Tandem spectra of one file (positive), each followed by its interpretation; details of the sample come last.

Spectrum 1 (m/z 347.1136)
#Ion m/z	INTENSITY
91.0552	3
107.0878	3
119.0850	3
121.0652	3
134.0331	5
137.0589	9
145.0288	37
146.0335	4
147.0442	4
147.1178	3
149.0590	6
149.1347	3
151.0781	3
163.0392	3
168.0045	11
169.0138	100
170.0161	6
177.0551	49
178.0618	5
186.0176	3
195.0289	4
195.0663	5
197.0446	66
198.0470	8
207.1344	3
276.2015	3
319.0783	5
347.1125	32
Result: C18H19O7+; most likely C18H18O7 as [M+H]+. No structure assigned. Class: Flavonoids. It comes off at 5.0 min.
Annotated peaks: 137.0589 C8H9O2+; 145.0288 C9H5O2+; 149.0590 C9H9O2+ (loss of C9H10O5); 169.0138 C7H5O5+ (loss of C11H14O2); 177.0551 C10H9O3+ (loss of C8H10O4); 195.0663 C10H11O4+ (loss of C8H8O3); 197.0446 C9H9O5+ (loss of C9H10O2); 347.1125 C18H19O7+ precursor

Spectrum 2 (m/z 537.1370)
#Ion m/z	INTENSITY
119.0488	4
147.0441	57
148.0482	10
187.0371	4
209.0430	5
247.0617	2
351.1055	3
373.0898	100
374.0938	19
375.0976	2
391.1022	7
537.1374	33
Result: Level 3: related to the [M+Na]+ ion of 2-({6-O-[(2E)-3-(4-Hydroxyphenyl)-2-propenoyl]-beta-D-glucopyranosyl}oxy)-3-phenylacrylic acid, O=C(C=Cc1ccc(O)cc1)OCC1OC(OC(=Cc2ccccc2)C(=O)O)C(O)C(O)C1O, with +C2H2O (+42.0106 Da). That gives C26H26O11 ([M+Na]+). The link is tentative. It comes off at 5.2 min.
Annotated peaks: 119.0488 C8H7O+; 147.0441 C9H7O2+; 187.0371 C9H8NaO3+; 373.0898 C17H18NaO8+ (loss of C9H8O3); 391.1022 C19H19O9+ (loss of C7H7NaO2); 537.1374 C26H26NaO11+ precursor

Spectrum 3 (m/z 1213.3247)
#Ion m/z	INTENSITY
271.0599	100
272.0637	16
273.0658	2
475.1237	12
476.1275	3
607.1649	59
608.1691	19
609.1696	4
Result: Composition C56H61O30+; not identified further. It comes off at 4.6 min.
Annotated peaks: 271.0599 C15H11O5+; 475.1237 C23H23O11+

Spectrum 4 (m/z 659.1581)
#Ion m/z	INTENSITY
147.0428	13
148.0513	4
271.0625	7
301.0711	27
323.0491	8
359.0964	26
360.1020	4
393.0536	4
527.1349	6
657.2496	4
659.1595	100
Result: C29H32NaO16+; most likely C29H32O16 as [M+Na]+. No structure assigned. It comes off at 4.6 min.
Annotated peaks: 148.0513 C9H8O2+•; 301.0711 C16H13O6+; 659.1595 C29H32NaO16+ precursor
Possible structures for C29H32O16 [M+Na]+ (probability): 13% COc1cc(-c2cc(=O)c3c(O)cc(OC4OC(COC(C)=O)C(O)C(O)C4OC4OCC(O)(CO)C4O)cc3o2)ccc1O; 4% COc1ccc(-c2cc(=O)c3c(O)cc(OC4OC(COC(C)=O)C(O)C(O)C4OC4OCC(O)(CO)C4O)cc3o2)cc1O; 83% not listed

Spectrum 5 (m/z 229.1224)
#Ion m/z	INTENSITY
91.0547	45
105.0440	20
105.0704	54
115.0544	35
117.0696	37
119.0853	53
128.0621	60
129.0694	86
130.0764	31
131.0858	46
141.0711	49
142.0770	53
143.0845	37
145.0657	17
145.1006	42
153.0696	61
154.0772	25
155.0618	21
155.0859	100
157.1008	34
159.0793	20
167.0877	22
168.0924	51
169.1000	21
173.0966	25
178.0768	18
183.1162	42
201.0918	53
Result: Composition C15H17O2+; not identified further. It comes off at 6.0 min.
Annotated peaks: 91.0547 C7H7+ (loss of C8H10O2); 105.0704 C8H9+ (loss of C7H8O2); 115.0544 C9H7+ (loss of C6H10O2); 117.0696 C9H9+ (loss of C6H8O2); 119.0853 C9H11+ (loss of C6H6O2); 128.0621 C10H8+•; 129.0694 C10H9+ (loss of C5H8O2); 131.0858 C10H11+ (loss of C5H6O2); 142.0770 C11H10+•; 145.0657 C10H9O+ (loss of C5H8O); 145.1006 C11H13+ (loss of C4H4O2); 153.0696 C12H9+ (loss of C3H8O2); 154.0772 C12H10+•; 155.0859 C12H11+ (loss of C3H6O2); 157.1008 C12H13+ (loss of C3H4O2); 173.0966 C12H13O+ (loss of C3H4O); 183.1162 C14H15+ (loss of CH2O2); 201.0918 C13H13O2+ (loss of C2H4)

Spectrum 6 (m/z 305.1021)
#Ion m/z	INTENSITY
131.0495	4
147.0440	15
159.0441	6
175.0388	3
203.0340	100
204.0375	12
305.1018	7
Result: [M+H]+, C16H16O6, CC(C)(O)C(O)COc1c2ccoc2cc2oc(=O)ccc12, Oxypeucedanin [level 2]. Class: Phenylpropanoids and polyketides / Coumarins and derivatives. It comes off at 4.5 min.
Annotated peaks: 131.0495 C9H7O+ (loss of C7H10O5); 147.0440 C9H7O2+ (loss of C7H10O4); 159.0441 C10H7O2+ (loss of C6H10O4); 175.0388 C10H7O3+ (loss of C6H10O3); 203.0340 C11H7O4+ (loss of C5H10O2); 305.1018 C16H17O6+ precursor

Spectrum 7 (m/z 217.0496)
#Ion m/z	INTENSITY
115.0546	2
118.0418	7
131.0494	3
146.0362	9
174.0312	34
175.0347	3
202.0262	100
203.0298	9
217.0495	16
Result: Level 2: Bergapten | C12H8O4 | [M+H]+ | COc1c2ccoc2cc2oc(=O)ccc12 Could also be Isobergaptene (COc1cc2occc2c2oc(=O)ccc12). It comes off at 5.2 min.
Annotated peaks: 115.0546 C9H7+ (loss of C3H2O4); 131.0494 C9H7O+ (loss of C3H2O3); 174.0312 C10H6O3+•; 202.0262 C11H6O4+•; 217.0495 C12H9O4+ precursor

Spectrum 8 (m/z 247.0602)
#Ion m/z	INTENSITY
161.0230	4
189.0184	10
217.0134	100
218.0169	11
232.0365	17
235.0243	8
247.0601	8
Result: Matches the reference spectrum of Isopimpinellin. Formula C13H10O5, ion [M+H]+, structure COc1c2ccoc2c(OC)c2oc(=O)ccc12. It comes off at 5.2 min.
Annotated peaks: 161.0230 C9H5O3+ (loss of C4H6O2); 232.0365 C12H8O5+•; 247.0601 C13H11O5+ precursor

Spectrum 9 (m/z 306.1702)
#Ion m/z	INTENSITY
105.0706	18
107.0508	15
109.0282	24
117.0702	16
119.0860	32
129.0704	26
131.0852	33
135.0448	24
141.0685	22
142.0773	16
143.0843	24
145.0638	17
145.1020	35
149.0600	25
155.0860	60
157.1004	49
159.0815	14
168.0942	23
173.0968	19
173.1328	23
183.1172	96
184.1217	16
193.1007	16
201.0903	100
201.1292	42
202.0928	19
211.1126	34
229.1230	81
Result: [M+NH4]+ of (3,6,9-trimethylidene-2-oxo-3a,4,5,6a,7,8,9a,9b-octahydroazuleno[4,5-b]furan-8-yl) acetate (C17H20O4); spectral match. C=C1C(=O)OC2C1CCC(=C)C1CC(OC(C)=O)C(=C)C12. It comes off at 6.0 min.
Annotated peaks: 105.0706 C8H9+; 109.0282 C6H5O2+ (loss of C11H19NO2); 117.0702 C9H9+ (loss of C8H15NO4); 119.0860 C9H11+ (loss of C8H13NO4); 129.0704 C10H9+ (loss of C7H15NO4); 131.0852 C10H11+ (loss of C7H13NO4); 135.0448 C8H7O2+ (loss of C9H17NO2); 145.1020 C11H13+ (loss of C6H11NO4); 149.0600 C9H9O2+ (loss of C8H15NO2); 155.0860 C12H11+ (loss of C5H13NO4); 157.1004 C12H13+ (loss of C5H11NO4); 159.0815 C11H11O+ (loss of C6H13NO3); 168.0942 C13H12+•; 173.0968 C12H13O+ (loss of C5H11NO3); 173.1328 C13H17+ (loss of C4H7NO4); 183.1172 C14H15+ (loss of C3H9NO4); 193.1007 C15H13+ (loss of C2H11NO4); 201.0903 C13H13O2+ (loss of C4H11NO2); 211.1126 C15H15O+ (loss of C2H9NO3); 229.1230 C15H17O2+ (loss of C2H7NO2)

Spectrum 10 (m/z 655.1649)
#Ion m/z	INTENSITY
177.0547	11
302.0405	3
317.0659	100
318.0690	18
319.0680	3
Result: Composition C32H31O15+; not identified further. Class: Flavonoids. It comes off at 4.5 min.
Annotated peaks: 177.0547 C10H9O3+; 317.0659 C16H13O7+

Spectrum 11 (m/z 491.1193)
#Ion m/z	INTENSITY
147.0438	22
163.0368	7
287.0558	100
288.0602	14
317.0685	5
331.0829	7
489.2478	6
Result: Composition C23H23O12+; not identified further. It comes off at 4.4 min.
Annotated peaks: 147.0438 C9H7O2+; 287.0558 C15H11O6+; 331.0829 C17H15O7+ (loss of C6H8O5)
Possible structures for C23H23O12 [M]+ (probability): 10% Cyanidin 3-(6''-acetyl-galactoside), CC(=O)OCC1OC(Oc2cc3c(O)cc(O)cc3[o+]c2-c2ccc(O)c(O)c2)C(O)C(O)C1O; 90% not listed

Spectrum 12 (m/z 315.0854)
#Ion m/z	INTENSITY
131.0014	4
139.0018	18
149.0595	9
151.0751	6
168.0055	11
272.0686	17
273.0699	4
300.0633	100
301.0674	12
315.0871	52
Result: Pectolinarigenin, COc1ccc(-c2cc(=O)c3c(O)c(OC)c(O)cc3o2)cc1 or a close isomer (C17H14O6, [M+H]+). It comes off at 5.9 min.
Annotated peaks: 149.0595 C9H9O2+ (loss of C8H6O4); 151.0751 C9H11O2+ (loss of C8H4O4); 168.0055 C7H4O5+•; 272.0686 C15H12O5+•; 300.0633 C16H12O6+•; 315.0871 C17H15O6+ precursor
Possible structures for C17H14O6 [M+H]+ (probability): 46% Pectolinarigenin, COc1ccc(-c2cc(=O)c3c(O)c(OC)c(O)cc3o2)cc1; 7% ladanein, COc1ccc(-c2cc(=O)c3c(O)c(O)c(OC)cc3o2)cc1; 47% not listed

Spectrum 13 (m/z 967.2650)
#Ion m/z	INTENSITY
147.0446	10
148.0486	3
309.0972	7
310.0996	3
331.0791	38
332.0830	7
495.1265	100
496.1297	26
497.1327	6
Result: C48H48NaO20+; most likely C24H24O10 as [2M+Na]+. No structure assigned. This ion alone may not settle the call. It comes off at 4.7 min.
Annotated peaks: 147.0446 C9H7O2+; 309.0972 C15H17O7+; 331.0791 C15H16NaO7+; 495.1265 C24H24NaO10+

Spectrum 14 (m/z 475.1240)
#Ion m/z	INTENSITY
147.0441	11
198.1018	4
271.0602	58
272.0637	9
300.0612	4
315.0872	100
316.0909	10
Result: Composition C23H23O11+; not identified further. It comes off at 4.7 min.
Annotated peaks: 147.0441 C9H7O2+; 271.0602 C15H11O5+; 315.0872 C17H15O6+ (loss of C6H8O5)

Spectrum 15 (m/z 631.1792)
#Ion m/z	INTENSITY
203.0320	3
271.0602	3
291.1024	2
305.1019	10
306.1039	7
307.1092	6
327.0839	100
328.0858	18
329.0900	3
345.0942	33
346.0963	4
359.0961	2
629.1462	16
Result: Composition C32H32NaO12+; not identified further. Class: Coumarins and derivatives. It comes off at 4.5 min.
Annotated peaks: 305.1019 C16H17O6+; 307.1092 C21H16NaO+; 327.0839 C16H16NaO6+; 345.0942 C16H18NaO7+

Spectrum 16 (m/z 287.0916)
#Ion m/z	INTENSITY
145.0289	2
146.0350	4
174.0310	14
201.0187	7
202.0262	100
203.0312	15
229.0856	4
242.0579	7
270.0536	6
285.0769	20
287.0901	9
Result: C16H15O5+; most likely C16H14O5 as [M+H]+. No structure assigned. Class: Coumarins and derivatives. It comes off at 5.8 min.
Annotated peaks: 174.0310 C10H6O3+•; 202.0262 C11H6O4+•; 287.0901 C16H15O5+ precursor
Possible structures for C16H14O5 [M+H]+ (probability): 20% Isooxypeucedanin, CC(C)C(=O)COc1c2ccoc2cc2oc(=O)ccc12; 80% not listed

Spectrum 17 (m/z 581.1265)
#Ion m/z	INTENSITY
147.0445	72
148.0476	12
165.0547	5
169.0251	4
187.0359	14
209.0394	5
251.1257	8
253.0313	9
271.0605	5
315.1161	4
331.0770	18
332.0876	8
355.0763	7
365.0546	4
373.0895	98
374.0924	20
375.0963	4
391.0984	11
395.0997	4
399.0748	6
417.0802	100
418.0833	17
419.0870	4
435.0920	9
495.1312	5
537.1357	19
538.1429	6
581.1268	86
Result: C27H26NaO13+; most likely C27H26O13 as [M+Na]+. No structure assigned. It comes off at 4.8 min.
Annotated peaks: 147.0445 C9H7O2+; 165.0547 C9H9O3+; 187.0359 C9H8NaO3+; 253.0313 C9H10NaO7+; 271.0605 C15H11O5+; 315.1161 C25H15+; 373.0895 C17H18NaO8+; 391.0984 C26H15O4+ (loss of CH11NaO9); 417.0802 C18H18NaO10+ (loss of C9H8O3); 435.0920 C20H19O11+ (loss of C7H7NaO2); 537.1357 C26H26NaO11+ (loss of CO2); 581.1268 C27H26NaO13+ precursor
Possible structures for C27H26O13 [M+Na]+ (probability): 9% O=C(O)CC(=O)OCC1OC(OC(=O)C=Cc2ccc(O)cc2)C(O)C(OC(=O)C=Cc2ccc(O)cc2)C1O (in silico); 6% O=C(O)CC(=O)OCC1OC(OC(=O)C=Cc2ccc(O)cc2)C(OC(=O)C=Cc2ccc(O)cc2)C(O)C1O (in silico); 3% O=C(O)CC(=O)OCC1OC(OC(=O)C=Cc2ccc(O)cc2)C(O)C(O)C1OC(=O)C=Cc1ccc(O)cc1 (in silico); 82% not listed

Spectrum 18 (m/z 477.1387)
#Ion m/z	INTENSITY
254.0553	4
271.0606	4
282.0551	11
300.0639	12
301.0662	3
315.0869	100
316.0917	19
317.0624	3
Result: linaroside, COc1ccc(-c2cc(=O)c3c(O)c(OC)c(OC4OC(CO)C(O)C(O)C4O)cc3o2)cc1 or a close isomer (C23H24O11, [M+H]+). Class: Flavonoids. It comes off at 4.5 min.
Annotated peaks: 271.0606 C15H11O5+; 300.0639 C16H12O6+•; 315.0869 C17H15O6+ (loss of C6H10O5)

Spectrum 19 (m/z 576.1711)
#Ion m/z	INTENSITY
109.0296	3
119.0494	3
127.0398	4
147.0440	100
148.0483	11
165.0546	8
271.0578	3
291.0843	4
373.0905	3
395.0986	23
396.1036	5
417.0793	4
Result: C27H30NO13+; most likely C27H26O13 as [M+NH4]+. No structure assigned. It comes off at 4.8 min.
Annotated peaks: 127.0398 C6H7O3+; 147.0440 C9H7O2+; 165.0546 C9H9O3+; 395.0986 C18H19O10+ (loss of C9H11NO3)
Possible structures for C27H26O13 [M+NH4]+ (probability): 13% O=C(O)CC(=O)OCC1OC(OC(=O)C=Cc2ccc(O)cc2)C(O)C(OC(=O)C=Cc2ccc(O)cc2)C1O (in silico); 4% O=C(O)CC(=O)OCC1OC(OC(=O)C=Cc2ccc(O)cc2)C(OC(=O)C=Cc2ccc(O)cc2)C(O)C1O (in silico); 83% not listed

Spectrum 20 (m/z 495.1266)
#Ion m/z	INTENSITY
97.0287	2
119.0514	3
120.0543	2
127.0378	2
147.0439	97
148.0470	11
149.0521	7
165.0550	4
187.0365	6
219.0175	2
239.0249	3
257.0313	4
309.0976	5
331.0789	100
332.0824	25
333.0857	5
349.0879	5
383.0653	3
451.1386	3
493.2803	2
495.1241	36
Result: Composition C24H24NaO10+; not identified further. Class: Cinnamic acids and derivatives. It comes off at 4.7 min.
Annotated peaks: 147.0439 C9H7O2+; 187.0365 C9H8NaO3+; 309.0976 C15H17O7+ (loss of C9H7NaO3); 331.0789 C15H16NaO7+ (loss of C9H8O3); 495.1241 C24H24NaO10+ precursor

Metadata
Source given for the study: food metagenome
Acquired on: maXis
Preparation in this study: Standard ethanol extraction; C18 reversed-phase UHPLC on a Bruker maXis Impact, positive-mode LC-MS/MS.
This injection: extract: ethanol; method: C18 RP-UHPLC, positive mode, maXis Impact
Title: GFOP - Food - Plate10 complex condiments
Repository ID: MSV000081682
